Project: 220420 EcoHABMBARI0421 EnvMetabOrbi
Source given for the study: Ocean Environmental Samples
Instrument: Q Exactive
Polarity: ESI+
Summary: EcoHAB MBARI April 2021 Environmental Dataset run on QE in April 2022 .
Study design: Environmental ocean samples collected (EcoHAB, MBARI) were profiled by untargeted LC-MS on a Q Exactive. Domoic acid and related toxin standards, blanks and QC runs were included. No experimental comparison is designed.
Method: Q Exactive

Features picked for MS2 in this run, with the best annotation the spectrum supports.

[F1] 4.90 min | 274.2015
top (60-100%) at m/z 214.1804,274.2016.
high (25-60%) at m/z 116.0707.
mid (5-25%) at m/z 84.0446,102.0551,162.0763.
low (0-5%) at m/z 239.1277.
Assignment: Ion formula C14H28NO4+; adduct and structure open. Class: Carboxylic acids and derivatives.
Assigned peaks: 274.2016 C14H28NO4+ (precursor) | 214.1804 C12H24NO2+ loss of C2H4O2 | 162.0763 C6H12NO4+ | 116.0707 C5H10NO2+ | 102.0551 C4H8NO2+ | 84.0446 C4H6NO+

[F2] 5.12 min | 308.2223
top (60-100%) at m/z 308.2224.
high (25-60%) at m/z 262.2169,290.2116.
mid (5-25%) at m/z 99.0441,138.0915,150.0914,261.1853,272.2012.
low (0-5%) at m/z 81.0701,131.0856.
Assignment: Ion formula C18H30NO3+; adduct and structure open.
Assigned peaks: 308.2224 C18H30NO3+ (precursor) | 290.2116 C18H28NO2+ loss of H2O | 272.2012 C18H26NO+ loss of 2 H2O | 262.2169 C17H28NO+ loss of CH2O2 | 261.1853 C17H25O2+ loss of CH5NO | 150.0914 C9H12NO+ | 138.0915 C8H12NO+ | 131.0856 C10H11+ | 99.0441 C5H7O2+ | 81.0701 C6H9+

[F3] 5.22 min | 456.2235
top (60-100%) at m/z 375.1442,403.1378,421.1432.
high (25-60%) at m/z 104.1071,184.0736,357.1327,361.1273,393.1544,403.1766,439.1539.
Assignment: No annotation.

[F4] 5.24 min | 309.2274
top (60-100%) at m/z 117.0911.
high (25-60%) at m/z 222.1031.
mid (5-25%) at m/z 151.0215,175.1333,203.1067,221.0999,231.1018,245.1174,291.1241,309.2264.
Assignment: C15H33O6+; most likely C15H32O6 as [M+H]+. No structure assigned.
Assigned peaks: 309.2264 C15H33O6+ (precursor) | 175.1333 C9H19O3+ | 117.0911 C6H13O2+

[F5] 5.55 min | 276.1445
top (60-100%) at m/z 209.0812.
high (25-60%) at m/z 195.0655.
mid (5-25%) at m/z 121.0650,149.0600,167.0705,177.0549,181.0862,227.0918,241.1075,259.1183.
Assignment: C12H22NO6+; most likely C12H18O6 as [M+NH4]+. No structure assigned.
Assigned peaks: 259.1183 C12H19O6+ loss of NH3 | 241.1075 C12H17O5+ loss of H2O + NH3 | 227.0918 C11H15O5+ loss of CH7NO | 209.0812 C11H13O4+ loss of CH9NO2 | 195.0655 C10H11O4+ loss of C2H11NO2 | 181.0862 C10H13O3+ loss of C2H9NO3 | 177.0549 C10H9O3+ loss of C2H13NO3 | 167.0705 C9H11O3+ | 149.0600 C9H9O2+ | 121.0650 C8H9O+

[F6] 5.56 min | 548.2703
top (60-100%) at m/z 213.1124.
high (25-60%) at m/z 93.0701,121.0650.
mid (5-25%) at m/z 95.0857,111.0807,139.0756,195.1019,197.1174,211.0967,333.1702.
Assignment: C25H42NO12+; most likely C25H38O12 as [M+NH4]+. No structure assigned.
Assigned peaks: 213.1124 C11H17O4+ | 211.0967 C11H15O4+ | 197.1174 C11H17O3+ | 195.1019 C11H15O3+ | 139.0756 C8H11O2+ | 121.0650 C8H9O+ | 111.0807 C7H11O+ | 95.0857 C7H11+ | 93.0701 C7H9+

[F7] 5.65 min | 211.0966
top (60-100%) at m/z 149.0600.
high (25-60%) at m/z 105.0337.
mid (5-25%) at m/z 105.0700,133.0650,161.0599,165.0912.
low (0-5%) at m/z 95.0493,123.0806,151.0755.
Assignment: Ion formula C11H15O4+; adduct and structure open. Class: Benzene and substituted derivatives.
Assigned peaks: 165.0912 C10H13O2+ loss of CH2O2 | 161.0599 C10H9O2+ loss of CH6O2 | 149.0600 C9H9O2+ loss of C2H6O2 | 133.0650 C9H9O+ loss of C2H6O3 | 105.0700 C8H9+ | 105.0337 C7H5O+

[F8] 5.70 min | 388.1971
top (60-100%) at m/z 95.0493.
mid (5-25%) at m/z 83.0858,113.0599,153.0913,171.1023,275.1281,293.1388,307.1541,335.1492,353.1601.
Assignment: C18H30NO8+; most likely C18H26O8 as [M+NH4]+. No structure assigned.
Assigned peaks: 353.1601 C18H25O7+ loss of H2O + NH3 | 335.1492 C18H23O6+ loss of 2 H2O + NH3 | 307.1541 C17H23O5+ loss of CH7NO3 | 293.1388 C16H21O5+ loss of C2H9NO3 | 275.1281 C16H19O4+ | 171.1023 C9H15O3+ | 153.0913 C9H13O2+ | 113.0599 C6H9O2+ | 95.0493 C6H7O+ | 83.0858 C6H11+

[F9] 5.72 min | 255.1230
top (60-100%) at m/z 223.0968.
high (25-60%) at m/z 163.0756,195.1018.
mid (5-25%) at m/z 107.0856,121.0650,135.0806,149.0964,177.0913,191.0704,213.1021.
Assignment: C13H19O5+; most likely C13H18O5 as [M+H]+. No structure assigned.
Assigned peaks: 223.0968 C12H15O4+ loss of CH4O | 195.1018 C11H15O3+ loss of C2H4O2 | 191.0704 C11H11O3+ loss of C2H8O2 | 177.0913 C11H13O2+ loss of C2H6O3 | 163.0756 C10H11O2+ loss of C3H8O3 | 149.0964 C10H13O+ | 135.0806 C9H11O+ | 121.0650 C8H9O+ | 107.0856 C8H11+

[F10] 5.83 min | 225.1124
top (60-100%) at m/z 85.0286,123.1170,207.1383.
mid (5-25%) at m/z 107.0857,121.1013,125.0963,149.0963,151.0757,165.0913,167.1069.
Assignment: Ion formula C12H17O4+; adduct and structure open.
Assigned peaks: 167.1069 C10H15O2+ loss of C2H2O2 | 165.0913 C10H13O2+ loss of C2H4O2 | 151.0757 C9H11O2+ loss of C3H6O2 | 149.0963 C10H13O+ loss of C2H4O3 | 125.0963 C8H13O+ | 123.1170 C9H15+ | 121.1013 C9H13+ | 107.0857 C8H11+ | 85.0286 C4H5O2+

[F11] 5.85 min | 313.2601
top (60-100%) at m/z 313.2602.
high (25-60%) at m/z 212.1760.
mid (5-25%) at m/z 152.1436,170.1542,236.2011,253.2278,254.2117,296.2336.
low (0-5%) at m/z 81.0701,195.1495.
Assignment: C16H33N4O2+; most likely C16H32N4O2 as [M+H]+. No structure assigned.
Assigned peaks: 313.2602 C16H33N4O2+ (precursor) | 296.2336 C16H30N3O2+ loss of NH3 | 254.2117 C15H28NO2+ loss of CH5N3 | 253.2278 C15H29N2O+ loss of CH4N2O | 236.2011 C15H26NO+ loss of CH7N3O | 212.1760 C11H22N3O+ | 195.1495 C11H19N2O+ | 170.1542 C10H20NO+ | 152.1436 C10H18N+ | 81.0701 C6H9+

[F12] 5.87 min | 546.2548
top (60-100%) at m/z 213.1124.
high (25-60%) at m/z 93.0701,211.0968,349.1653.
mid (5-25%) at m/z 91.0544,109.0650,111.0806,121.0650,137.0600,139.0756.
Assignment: C25H40NO12+; most likely C25H36O12 as [M+NH4]+. No structure assigned.
Assigned peaks: 349.1653 C19H25O6+ | 213.1124 C11H17O4+ | 211.0968 C11H15O4+ | 139.0756 C8H11O2+ | 137.0600 C8H9O2+ | 121.0650 C8H9O+ | 111.0806 C7H11O+ | 109.0650 C7H9O+ | 93.0701 C7H9+ | 91.0544 C7H7+

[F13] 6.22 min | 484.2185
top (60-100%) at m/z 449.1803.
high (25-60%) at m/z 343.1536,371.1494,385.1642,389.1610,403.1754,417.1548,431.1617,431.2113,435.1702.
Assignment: C23H34NO10+; most likely C23H30O10 as [M+NH4]+. No structure assigned.
Assigned peaks: 449.1803 C23H29O9+ loss of H2O + NH3 | 417.1548 C22H25O8+ loss of CH9NO2 | 403.1754 C22H27O7+ loss of CH7NO3 | 389.1610 C21H25O7+ loss of C2H9NO3 | 385.1642 C22H25O6+ loss of CH9NO4 | 371.1494 C21H23O6+ | 343.1536 C20H23O5+

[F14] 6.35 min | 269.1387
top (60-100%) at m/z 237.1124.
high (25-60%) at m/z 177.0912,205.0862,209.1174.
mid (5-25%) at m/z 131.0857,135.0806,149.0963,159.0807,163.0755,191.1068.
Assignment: Ion formula C14H21O5+; adduct and structure open.
Assigned peaks: 237.1124 C13H17O4+ loss of CH4O | 209.1174 C12H17O3+ loss of C2H4O2 | 205.0862 C12H13O3+ loss of C2H8O2 | 191.1068 C12H15O2+ loss of C2H6O3 | 177.0912 C11H13O2+ loss of C3H8O3 | 163.0755 C10H11O2+ | 159.0807 C11H11O+ | 149.0963 C10H13O+ | 135.0806 C9H11O+ | 131.0857 C10H11+

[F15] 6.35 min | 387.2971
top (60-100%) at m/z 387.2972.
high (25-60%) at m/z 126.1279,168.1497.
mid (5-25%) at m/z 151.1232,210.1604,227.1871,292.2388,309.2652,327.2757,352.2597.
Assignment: Formula C19H38N4O4 ([M+H]+), rings plus double bonds: 3. No structure assigned.
Assigned peaks: 387.2972 C19H39N4O4+ (precursor) | 352.2597 C19H34N3O3+ loss of H2O + NH3 | 327.2757 C17H35N4O2+ loss of C2H4O2 | 309.2652 C17H33N4O+ loss of C2H6O3 | 292.2388 C17H30N3O+ loss of C2H9NO3 | 227.1871 C11H23N4O+ | 210.1604 C11H20N3O+ | 168.1497 C9H18N3+ | 151.1232 C9H15N2+ | 126.1279 C8H16N+

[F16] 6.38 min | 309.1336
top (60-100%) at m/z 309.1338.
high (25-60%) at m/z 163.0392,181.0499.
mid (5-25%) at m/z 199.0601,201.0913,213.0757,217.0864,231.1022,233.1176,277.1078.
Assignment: Ion formula C16H21O6+; adduct and structure open.
Assigned peaks: 309.1338 C16H21O6+ (precursor) | 277.1078 C15H17O5+ loss of CH4O | 233.1176 C14H17O3+ loss of C2H4O3 | 231.1022 C14H15O3+ loss of C2H6O3 | 217.0864 C13H13O3+ loss of C3H8O3 | 213.0757 C10H13O5+ loss of C6H8O | 201.0913 C13H13O2+ | 199.0601 C9H11O5+ | 181.0499 C9H9O4+ | 163.0392 C9H7O3+

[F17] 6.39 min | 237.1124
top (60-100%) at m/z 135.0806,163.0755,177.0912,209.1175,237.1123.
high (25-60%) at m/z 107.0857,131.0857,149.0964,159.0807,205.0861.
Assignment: Ion formula C13H17O4+; adduct and structure open. May be an in-source fragment of F14.
Assigned peaks: 237.1123 C13H17O4+ (precursor) | 209.1175 C12H17O3+ loss of CO | 205.0861 C12H13O3+ loss of CH4O | 177.0912 C11H13O2+ loss of C2H4O2 | 163.0755 C10H11O2+ loss of C3H6O2 | 159.0807 C11H11O+ loss of C2H6O3 | 149.0964 C10H13O+ loss of C3H4O3 | 135.0806 C9H11O+ | 131.0857 C10H11+ | 107.0857 C8H11+

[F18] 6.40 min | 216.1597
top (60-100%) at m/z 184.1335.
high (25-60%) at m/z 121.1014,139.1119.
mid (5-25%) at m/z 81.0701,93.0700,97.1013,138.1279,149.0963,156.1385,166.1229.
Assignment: C11H22NO3+; most likely C11H21NO3 as [M+H]+. No structure assigned. Class: Fatty Acyls.
Assigned peaks: 184.1335 C10H18NO2+ loss of CH4O | 166.1229 C10H16NO+ loss of CH6O2 | 156.1385 C9H18NO+ loss of C2H4O2 | 149.0963 C10H13O+ loss of CH9NO2 | 139.1119 C9H15O+ loss of C2H7NO2 | 138.1279 C9H16N+ loss of C2H6O3 | 121.1014 C9H13+ loss of C2H9NO3 | 97.1013 C7H13+ | 93.0700 C7H9+ | 81.0701 C6H9+

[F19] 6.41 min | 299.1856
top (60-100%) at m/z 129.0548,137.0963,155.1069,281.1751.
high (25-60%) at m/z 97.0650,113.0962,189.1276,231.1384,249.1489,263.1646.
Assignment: Ion formula C16H27O5+; adduct and structure open.
Assigned peaks: 281.1751 C16H25O4+ loss of H2O | 263.1646 C16H23O3+ loss of 2 H2O | 249.1489 C15H21O3+ loss of CH6O2 | 231.1384 C15H19O2+ loss of CH8O3 | 189.1276 C13H17O+ | 155.1069 C9H15O2+ | 137.0963 C9H13O+ | 129.0548 C6H9O3+ | 113.0962 C7H13O+ | 97.0650 C6H9O+

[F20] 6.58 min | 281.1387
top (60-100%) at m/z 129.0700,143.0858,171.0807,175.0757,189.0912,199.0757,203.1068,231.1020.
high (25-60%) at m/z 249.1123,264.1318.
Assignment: C15H21O5+; most likely C15H20O5 as [M+H]+. No structure assigned.
Assigned peaks: 249.1123 C14H17O4+ loss of CH4O | 231.1020 C14H15O3+ loss of CH6O2 | 203.1068 C13H15O2+ loss of C2H6O3 | 199.0757 C13H11O2+ loss of C2H10O3 | 189.0912 C12H13O2+ loss of C3H8O3 | 175.0757 C11H11O2+ | 171.0807 C12H11O+ | 143.0858 C11H11+ | 129.0700 C10H9+

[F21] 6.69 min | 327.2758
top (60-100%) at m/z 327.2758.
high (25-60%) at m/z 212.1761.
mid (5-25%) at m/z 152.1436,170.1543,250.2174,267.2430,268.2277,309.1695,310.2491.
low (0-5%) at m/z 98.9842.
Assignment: C17H35N4O2+; most likely C17H34N4O2 as [M+H]+. No structure assigned.
Assigned peaks: 327.2758 C17H35N4O2+ (precursor) | 310.2491 C17H32N3O2+ loss of NH3 | 268.2277 C16H30NO2+ loss of CH5N3 | 267.2430 C16H31N2O+ loss of CH4N2O | 250.2174 C16H28NO+ loss of CH7N3O | 212.1761 C11H22N3O+ | 170.1543 C10H20NO+ | 152.1436 C10H18N+

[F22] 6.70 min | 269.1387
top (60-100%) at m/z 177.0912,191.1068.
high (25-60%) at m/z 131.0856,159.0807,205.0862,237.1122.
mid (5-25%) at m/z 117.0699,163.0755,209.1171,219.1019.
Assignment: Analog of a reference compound (COC(=O)C1=CC(O)C23OOC1CC2(C)CCC3C(C)C); mass difference -28.0313, -C2H4. Ion C14H21O5+, neutral C14H20O5. The scaffold is a hypothesis.
Assigned peaks: 237.1122 C13H17O4+ loss of CH4O | 219.1019 C13H15O3+ loss of CH6O2 | 205.0862 C12H13O3+ loss of C2H8O2 | 191.1068 C12H15O2+ loss of C2H6O3 | 177.0912 C11H13O2+ loss of C3H8O3 | 163.0755 C10H11O2+ | 159.0807 C11H11O+ | 131.0856 C10H11+ | 117.0699 C9H9+

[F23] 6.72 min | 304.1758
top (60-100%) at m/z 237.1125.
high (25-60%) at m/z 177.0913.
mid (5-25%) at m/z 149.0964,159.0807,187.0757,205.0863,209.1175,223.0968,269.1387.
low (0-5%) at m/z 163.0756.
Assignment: C14H26NO6+; most likely C14H22O6 as [M+NH4]+. No structure assigned.
Assigned peaks: 269.1387 C14H21O5+ loss of H2O + NH3 | 237.1125 C13H17O4+ loss of CH9NO2 | 223.0968 C12H15O4+ loss of C2H11NO2 | 209.1175 C12H17O3+ loss of C2H9NO3 | 205.0863 C12H13O3+ loss of C2H13NO3 | 187.0757 C12H11O2+ | 177.0913 C11H13O2+ | 163.0756 C10H11O2+ | 159.0807 C11H11O+ | 149.0964 C10H13O+

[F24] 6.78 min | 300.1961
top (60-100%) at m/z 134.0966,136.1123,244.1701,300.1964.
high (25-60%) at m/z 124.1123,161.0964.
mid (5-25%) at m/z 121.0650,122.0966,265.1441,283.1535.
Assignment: Ion formula C19H26NO2+; adduct and structure open.
Assigned peaks: 300.1964 C19H26NO2+ (precursor) | 244.1701 C16H22NO+ loss of C3H4O | 161.0964 C11H13O+ | 136.1123 C9H14N+ | 134.0966 C9H12N+ | 124.1123 C8H14N+ | 122.0966 C8H12N+ | 121.0650 C8H9O+

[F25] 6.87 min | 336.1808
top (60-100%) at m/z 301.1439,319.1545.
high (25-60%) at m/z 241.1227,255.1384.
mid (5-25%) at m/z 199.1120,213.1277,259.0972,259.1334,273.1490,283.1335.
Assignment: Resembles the [M+NH4]+ spectrum of Psilostachyin B (C=C1C(=O)OC2C1CCC(C)=C1CCC(=O)OC12C, m/z 280.1543); the precursor differs by +C3H4O. Formula C18H22O5, [M+NH4]+. The link is tentative.
Assigned peaks: 319.1545 C18H23O5+ loss of NH3 | 301.1439 C18H21O4+ loss of H2O + NH3 | 283.1335 C18H19O3+ loss of 2 H2O + NH3 | 273.1490 C17H21O3+ loss of CH5NO2 | 259.1334 C16H19O3+ loss of C2H7NO2 | 259.0972 C15H15O4+ loss of C3H11NO | 255.1384 C17H19O2+ loss of CH7NO3 | 241.1227 C16H17O2+ loss of C2H9NO3 | 213.1277 C15H17O+ | 199.1120 C14H15O+

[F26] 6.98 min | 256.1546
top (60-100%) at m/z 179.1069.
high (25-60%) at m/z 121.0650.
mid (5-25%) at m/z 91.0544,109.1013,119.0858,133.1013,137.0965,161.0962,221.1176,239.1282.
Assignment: C13H22NO4+; most likely C13H18O4 as [M+NH4]+. No structure assigned.
Assigned peaks: 239.1282 C13H19O4+ loss of NH3 | 221.1176 C13H17O3+ loss of H2O + NH3 | 179.1069 C11H15O2+ loss of C2H7NO2 | 161.0962 C11H13O+ loss of C2H9NO3 | 137.0965 C9H13O+ | 133.1013 C10H13+ | 121.0650 C8H9O+ | 119.0858 C9H11+ | 109.1013 C8H13+ | 91.0544 C7H7+

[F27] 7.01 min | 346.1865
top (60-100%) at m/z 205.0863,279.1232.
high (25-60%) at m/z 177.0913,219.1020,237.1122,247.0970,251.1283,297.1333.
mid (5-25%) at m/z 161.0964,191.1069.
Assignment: C16H28NO7+; most likely C16H24O7 as [M+NH4]+. No structure assigned.
Assigned peaks: 297.1333 C15H21O6+ loss of CH7NO | 279.1232 C15H19O5+ loss of CH9NO2 | 251.1283 C14H19O4+ loss of C2H9NO3 | 247.0970 C14H15O4+ loss of C2H13NO3 | 237.1122 C13H17O4+ | 219.1020 C13H15O3+ | 177.0913 C11H13O2+ | 161.0964 C11H13O+

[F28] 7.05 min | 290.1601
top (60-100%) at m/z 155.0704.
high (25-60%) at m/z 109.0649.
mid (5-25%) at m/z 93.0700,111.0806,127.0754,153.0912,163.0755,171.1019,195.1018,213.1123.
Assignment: Ion formula C13H24NO6+; adduct and structure open.
Assigned peaks: 213.1123 C11H17O4+ loss of C2H7NO2 | 195.1018 C11H15O3+ loss of C2H9NO3 | 171.1019 C9H15O3+ | 163.0755 C10H11O2+ | 155.0704 C8H11O3+ | 153.0912 C9H13O2+ | 127.0754 C7H11O2+ | 111.0806 C7H11O+ | 109.0649 C7H9O+ | 93.0700 C7H9+

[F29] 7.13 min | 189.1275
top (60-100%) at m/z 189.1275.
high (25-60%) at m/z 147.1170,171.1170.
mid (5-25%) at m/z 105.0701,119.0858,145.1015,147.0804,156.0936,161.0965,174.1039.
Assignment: Ion formula C13H17O+; adduct and structure open.
Assigned peaks: 189.1275 C13H17O+ (precursor) | 174.1039 C12H14O+• | 171.1170 C13H15+ loss of H2O | 161.0965 C11H13O+ loss of C2H4 | 156.0936 C12H12+• | 147.1170 C11H15+ loss of C2H2O | 147.0804 C10H11O+ loss of C3H6 | 145.1015 C11H13+ loss of C2H4O | 119.0858 C9H11+ loss of C4H6O | 105.0701 C8H9+ loss of C5H8O

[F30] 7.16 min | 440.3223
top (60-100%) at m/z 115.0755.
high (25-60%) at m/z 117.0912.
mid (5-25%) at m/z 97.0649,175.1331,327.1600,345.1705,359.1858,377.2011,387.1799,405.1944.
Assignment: C21H46NO8+; most likely C21H42O8 as [M+NH4]+. No structure assigned. Class: Organooxygen compounds.
Assigned peaks: 175.1331 C9H19O3+ | 117.0912 C6H13O2+ | 115.0755 C6H11O2+ | 97.0649 C6H9O+
